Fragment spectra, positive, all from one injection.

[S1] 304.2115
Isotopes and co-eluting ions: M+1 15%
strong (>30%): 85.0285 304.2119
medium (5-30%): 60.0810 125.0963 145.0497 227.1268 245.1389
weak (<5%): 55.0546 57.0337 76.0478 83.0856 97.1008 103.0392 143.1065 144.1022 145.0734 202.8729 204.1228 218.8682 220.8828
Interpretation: CAR 8:0;O, C15H29NO5, [M+H]+; acylcarnitine by its class-specific fragments. Only the carbons, unsaturation and extra oxygens of the chain are known. RT 455 s. Energy setting: 32.
Peak assignments: 60.0810 = C3H10N+; 85.0285 = C4H5O2+; 97.1008 = C7H13+; 103.0392 = C4H7O3+; 125.0963 = C8H13O+; 144.1022 = C7H14NO2+; 145.0497 = C6H9O4+; 245.1389 = C12H21O5+; 304.2119 = C15H30NO5+ (precursor)

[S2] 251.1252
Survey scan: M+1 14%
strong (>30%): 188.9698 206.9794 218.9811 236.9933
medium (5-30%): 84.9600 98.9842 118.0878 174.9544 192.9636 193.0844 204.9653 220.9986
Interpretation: Not annotated. RT 457 s. Energy setting: 32.

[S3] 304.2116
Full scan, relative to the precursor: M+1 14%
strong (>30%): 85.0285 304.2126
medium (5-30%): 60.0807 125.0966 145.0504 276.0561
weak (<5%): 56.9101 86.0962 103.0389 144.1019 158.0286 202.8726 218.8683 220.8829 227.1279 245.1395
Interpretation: acylcarnitine; CAR 8:0;O; C15H29NO5; [M+H]+. The places of the oxygens and of any double bond are not determined. RT 460 s. Energy setting: 32.
Peak assignments: 60.0807 = C3H10N+; 85.0285 = C4H5O2+; 86.0962 = C5H12N+; 125.0966 = C8H13O+; 144.1019 = C7H14NO2+; 145.0504 = C6H9O4+; 227.1279 = C12H19O4+; 245.1395 = C12H21O5+; 304.2126 = C15H30NO5+ (precursor)

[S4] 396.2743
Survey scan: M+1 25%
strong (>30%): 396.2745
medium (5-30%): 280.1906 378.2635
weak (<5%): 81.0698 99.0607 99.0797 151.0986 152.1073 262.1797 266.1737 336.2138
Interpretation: Best ion formula, uncertain: C22H38NO5+. (p = 0.66). RT 460 s. Energy setting: 32.
Peak assignments: 81.0698 = C6H9+; 99.0797 = C6H11O+; 152.1073 = C9H14NO+; 262.1797 = C16H24NO2+; 280.1906 = C16H26NO3+; 378.2635 = C22H36NO4+; 396.2745 = C22H38NO5+ (precursor)

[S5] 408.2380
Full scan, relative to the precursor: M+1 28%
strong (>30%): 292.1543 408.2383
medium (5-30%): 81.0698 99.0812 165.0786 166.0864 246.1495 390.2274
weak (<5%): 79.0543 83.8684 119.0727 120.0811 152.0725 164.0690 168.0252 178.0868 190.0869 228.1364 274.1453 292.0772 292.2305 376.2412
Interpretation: The ion is C22H34NO6+. (p = 0.99). RT 460 s. Energy setting: 32.
Peak assignments: 81.0698 = C6H9+; 99.0812 = C6H11O+; 120.0811 = C8H10N+; 165.0786 = C9H11NO2+•; 166.0864 = C9H12NO2+; 246.1495 = C15H20NO2+; 292.1543 = C16H22NO4+; 390.2274 = C22H32NO5+; 408.2383 = C22H34NO6+ (precursor)

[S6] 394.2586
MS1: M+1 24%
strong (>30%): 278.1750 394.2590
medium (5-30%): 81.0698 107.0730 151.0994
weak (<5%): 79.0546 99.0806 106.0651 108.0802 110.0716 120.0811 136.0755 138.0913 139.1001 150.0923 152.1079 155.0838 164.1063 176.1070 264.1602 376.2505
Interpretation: The ion is C22H36NO5+. (p = 0.99). RT 462 s. Energy setting: 32.
Peak assignments: 81.0698 = C6H9+; 99.0806 = C6H11O+; 107.0730 = C7H9N+•; 108.0802 = C7H10N+; 138.0913 = C8H12NO+; 150.0923 = C9H12NO+; 151.0994 = C9H13NO+•; 152.1079 = C9H14NO+; 278.1750 = C16H24NO3+; 394.2590 = C22H36NO5+ (precursor)

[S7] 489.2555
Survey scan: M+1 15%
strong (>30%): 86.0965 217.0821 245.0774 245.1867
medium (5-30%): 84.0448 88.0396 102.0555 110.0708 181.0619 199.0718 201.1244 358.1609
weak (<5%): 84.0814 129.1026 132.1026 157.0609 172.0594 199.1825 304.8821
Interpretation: Likely formula C21H36N4O9 ([M+H]+, ion C21H37N4O9+). Class: Polypeptides. (p = 1.00). RT 465 s. Energy setting: 32.
Peak assignments: 84.0448 = C4H6NO+; 84.0814 = C5H10N+; 86.0965 = C5H12N+; 88.0396 = C3H6NO2+; 102.0555 = C4H8NO2+; 110.0708 = C5H8N3+; 181.0619 = C8H9N2O3+; 199.0718 = C8H11N2O4+; 201.1244 = C9H17N2O3+; 217.0821 = C8H13N2O5+; 245.0774 = C9H13N2O6+; 245.1867 = C12H25N2O3+; 358.1609 = C15H24N3O7+

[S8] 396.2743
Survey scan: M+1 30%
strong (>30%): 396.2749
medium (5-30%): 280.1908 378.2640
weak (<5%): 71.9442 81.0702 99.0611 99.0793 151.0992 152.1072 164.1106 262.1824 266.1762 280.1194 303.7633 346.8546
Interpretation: Best ion formula, uncertain: C22H38NO5+. (p = 0.66). RT 465 s. Energy setting: 32.
Peak assignments: 81.0702 = C6H9+; 152.1072 = C9H14NO+; 266.1762 = C15H24NO3+; 280.1908 = C16H26NO3+; 378.2640 = C22H36NO4+; 396.2749 = C22H38NO5+ (precursor)

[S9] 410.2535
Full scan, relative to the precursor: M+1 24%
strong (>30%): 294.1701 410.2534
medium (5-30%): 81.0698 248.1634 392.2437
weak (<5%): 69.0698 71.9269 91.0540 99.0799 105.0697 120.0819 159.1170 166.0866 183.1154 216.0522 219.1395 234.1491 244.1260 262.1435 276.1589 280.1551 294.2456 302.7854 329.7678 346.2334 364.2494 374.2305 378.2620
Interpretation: The ion is C22H36NO6+. (p = 0.99). RT 465 s. Energy setting: 32.
Peak assignments: 81.0698 = C6H9+; 91.0540 = C7H7+; 99.0799 = C6H11O+; 105.0697 = C8H9+; 159.1170 = C12H15+; 166.0866 = C9H12NO2+; 234.1491 = C14H20NO2+; 276.1589 = C16H22NO3+; 280.1551 = C15H22NO4+; 294.1701 = C16H24NO4+; 392.2437 = C22H34NO5+; 410.2534 = C22H36NO6+ (precursor)

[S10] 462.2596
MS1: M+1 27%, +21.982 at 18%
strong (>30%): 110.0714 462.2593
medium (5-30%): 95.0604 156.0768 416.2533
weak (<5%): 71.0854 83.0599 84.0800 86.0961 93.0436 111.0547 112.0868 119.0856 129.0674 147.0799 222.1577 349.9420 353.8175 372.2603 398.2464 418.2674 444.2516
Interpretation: Likely formula C24H35N3O6 ([M+H]+, ion C24H36N3O6+). Class: Carboxylic acids and derivatives. (p = 0.81). RT 465 s. Energy setting: 32.
Peak assignments: 83.0599 = C4H7N2+; 95.0604 = C5H7N2+; 110.0714 = C5H8N3+; 112.0868 = C5H10N3+; 156.0768 = C6H10N3O2+; 416.2533 = C23H34N3O4+; 462.2593 = C24H36N3O6+ (precursor)

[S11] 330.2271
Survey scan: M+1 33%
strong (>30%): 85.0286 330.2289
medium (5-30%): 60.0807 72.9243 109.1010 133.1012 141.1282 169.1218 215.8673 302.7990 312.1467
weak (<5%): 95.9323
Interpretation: acylcarnitine; CAR 10:1;O; C17H31NO5; [M+H]+. The places of the oxygens and of any double bond are not determined. RT 466 s. Energy setting: 32.
Peak assignments: 60.0807 = C3H10N+; 85.0286 = C4H5O2+; 109.1010 = C8H13+; 133.1012 = C10H13+; 141.1282 = C9H17O+; 169.1218 = C10H17O2+; 330.2289 = C17H32NO5+ (precursor)

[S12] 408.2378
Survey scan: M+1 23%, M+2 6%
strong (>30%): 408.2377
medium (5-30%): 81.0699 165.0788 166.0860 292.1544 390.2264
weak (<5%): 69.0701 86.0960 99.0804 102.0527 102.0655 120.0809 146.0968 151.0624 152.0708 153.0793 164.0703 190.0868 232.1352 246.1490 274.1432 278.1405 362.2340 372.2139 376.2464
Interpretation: The ion is C22H34NO6+. (p = 0.99). RT 467 s. Energy setting: 32.
Peak assignments: 81.0699 = C6H9+; 99.0804 = C6H11O+; 120.0809 = C8H10N+; 146.0968 = C10H12N+; 152.0708 = C8H10NO2+; 164.0703 = C9H10NO2+; 165.0788 = C9H11NO2+•; 166.0860 = C9H12NO2+; 190.0868 = C11H12NO2+; 246.1490 = C15H20NO2+; 274.1432 = C16H20NO3+; 292.1544 = C16H22NO4+; 362.2340 = C21H32NO4+; 390.2264 = C22H32NO5+; 408.2377 = C22H34NO6+ (precursor)

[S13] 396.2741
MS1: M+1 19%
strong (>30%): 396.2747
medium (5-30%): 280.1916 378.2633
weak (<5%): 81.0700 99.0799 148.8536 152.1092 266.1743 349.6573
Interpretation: Best ion formula, uncertain: C22H38NO5+. (p = 0.66). RT 470 s. Energy setting: 32.
Peak assignments: 81.0700 = C6H9+; 99.0799 = C6H11O+; 266.1743 = C15H24NO3+; 280.1916 = C16H26NO3+; 378.2633 = C22H36NO4+; 396.2747 = C22H38NO5+ (precursor)

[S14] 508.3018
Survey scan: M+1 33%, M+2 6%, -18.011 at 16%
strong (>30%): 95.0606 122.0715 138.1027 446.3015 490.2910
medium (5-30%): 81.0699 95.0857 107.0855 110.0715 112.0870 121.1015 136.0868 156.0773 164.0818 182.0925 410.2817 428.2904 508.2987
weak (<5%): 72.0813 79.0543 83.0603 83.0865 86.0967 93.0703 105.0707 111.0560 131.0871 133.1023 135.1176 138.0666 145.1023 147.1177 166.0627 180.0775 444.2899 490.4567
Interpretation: Likely formula C26H41N3O7 ([M+H]+, ion C26H42N3O7+). (p = 0.84). RT 470 s. Energy setting: 32.
Peak assignments: 81.0699 = C6H9+; 93.0703 = C7H9+; 95.0606 = C5H7N2+; 95.0857 = C7H11+; 107.0855 = C8H11+; 110.0715 = C5H8N3+; 112.0870 = C5H10N3+; 121.1015 = C9H13+; 122.0715 = C6H8N3+; 135.1176 = C10H15+; 136.0868 = C7H10N3+; 138.1027 = C7H12N3+; 156.0773 = C6H10N3O2+; 164.0818 = C8H10N3O+; 180.0775 = C8H10N3O2+; 182.0925 = C8H12N3O2+; 410.2817 = C25H36N3O2+; 428.2904 = C25H38N3O3+; 446.3015 = C25H40N3O4+; 490.2910 = C26H40N3O6+; 508.2987 = C26H42N3O7+ (precursor)

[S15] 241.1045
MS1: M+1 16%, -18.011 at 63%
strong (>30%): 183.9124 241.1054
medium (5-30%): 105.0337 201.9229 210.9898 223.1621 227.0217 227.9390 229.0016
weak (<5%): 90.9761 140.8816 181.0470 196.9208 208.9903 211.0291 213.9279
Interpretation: No confident match or formula. RT 470 s. Energy setting: 32.

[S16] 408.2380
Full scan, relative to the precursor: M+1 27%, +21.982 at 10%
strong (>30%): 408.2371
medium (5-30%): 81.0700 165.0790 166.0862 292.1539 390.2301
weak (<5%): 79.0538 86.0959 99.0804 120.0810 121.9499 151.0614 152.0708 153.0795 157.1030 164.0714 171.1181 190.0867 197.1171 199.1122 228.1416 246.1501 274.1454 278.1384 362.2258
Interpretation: The ion is C22H34NO6+. (p = 0.99). RT 471 s. Energy setting: 32.
Peak assignments: 81.0700 = C6H9+; 99.0804 = C6H11O+; 120.0810 = C8H10N+; 152.0708 = C8H10NO2+; 164.0714 = C9H10NO2+; 165.0790 = C9H11NO2+•; 166.0862 = C9H12NO2+; 190.0867 = C11H12NO2+; 199.1122 = C14H15O+; 278.1384 = C15H20NO4+; 292.1539 = C16H22NO4+; 408.2371 = C22H34NO6+ (precursor)

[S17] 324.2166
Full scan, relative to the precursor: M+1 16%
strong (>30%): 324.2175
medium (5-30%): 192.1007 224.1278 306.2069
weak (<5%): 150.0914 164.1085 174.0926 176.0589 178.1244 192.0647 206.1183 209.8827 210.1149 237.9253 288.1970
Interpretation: The ion is C18H30NO4+. (p = 0.99). RT 473 s. Energy setting: 32.
Peak assignments: 150.0914 = C9H12NO+; 206.1183 = C12H16NO2+; 224.1278 = C12H18NO3+; 288.1970 = C18H26NO2+; 306.2069 = C18H28NO3+; 324.2175 = C18H30NO4+ (precursor)

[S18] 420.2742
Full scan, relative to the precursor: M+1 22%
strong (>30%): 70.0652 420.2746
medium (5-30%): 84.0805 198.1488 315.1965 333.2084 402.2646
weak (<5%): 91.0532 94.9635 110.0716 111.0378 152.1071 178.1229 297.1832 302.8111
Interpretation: Best ion formula, uncertain: C24H38NO5+. (p = 0.83). RT 474 s. Energy setting: 32.
Peak assignments: 70.0652 = C4H8N+; 84.0805 = C5H10N+; 152.1071 = C9H14NO+; 178.1229 = C11H16NO+; 198.1488 = C11H20NO2+; 315.1965 = C20H27O3+; 333.2084 = C23H27NO+•; 402.2646 = C24H36NO4+; 420.2746 = C24H38NO5+ (precursor)

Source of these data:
MS platform: Thermo Q Exactive HF-X Orbitrap
Run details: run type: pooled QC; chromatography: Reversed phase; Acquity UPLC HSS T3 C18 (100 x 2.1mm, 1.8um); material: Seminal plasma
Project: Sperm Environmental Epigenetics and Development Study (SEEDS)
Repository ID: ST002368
